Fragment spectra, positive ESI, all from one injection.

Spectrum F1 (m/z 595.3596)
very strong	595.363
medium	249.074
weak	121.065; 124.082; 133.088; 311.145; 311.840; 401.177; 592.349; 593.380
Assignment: No annotation. Elutes at 417 s.

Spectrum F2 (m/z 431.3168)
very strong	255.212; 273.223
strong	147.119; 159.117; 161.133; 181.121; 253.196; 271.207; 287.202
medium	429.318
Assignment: Ion formula C27H43O4+; adduct and structure open. Elutes at 419 s.
Assigned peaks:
  287.202 C19H27O2+
  273.223 C19H29O+
  271.207 C19H27O+
  255.212 C19H27+
  253.196 C19H25+
  161.133 C12H17+
  159.117 C12H15+

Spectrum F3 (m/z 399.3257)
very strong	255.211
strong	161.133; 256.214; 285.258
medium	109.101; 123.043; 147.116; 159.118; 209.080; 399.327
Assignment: Ion formula C27H43O2+; adduct and structure open. Elutes at 509 s.
Assigned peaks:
  399.327 C27H43O2+ (precursor)
  285.258 C21H33+
  255.211 C19H27+
  161.133 C12H17+
  159.118 C12H15+
  109.101 C8H13+

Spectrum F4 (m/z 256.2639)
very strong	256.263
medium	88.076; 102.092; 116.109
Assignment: Likely formula C16H33NO ([M+H]+, ion C16H34NO+). Elutes at 464 s.
Assigned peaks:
  256.263 C16H34NO+ (precursor)
  102.092 C5H12NO+
  88.076 C4H10NO+

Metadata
Sample origin: Ceratotherium simum simum
MS platform: maXis
Preparation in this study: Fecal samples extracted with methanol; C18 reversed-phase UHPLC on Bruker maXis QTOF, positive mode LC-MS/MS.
Sample metadata: extract: methanol; material: feces; method: C18 UHPLC, Bruker maXis QTOF, positive mode
Study: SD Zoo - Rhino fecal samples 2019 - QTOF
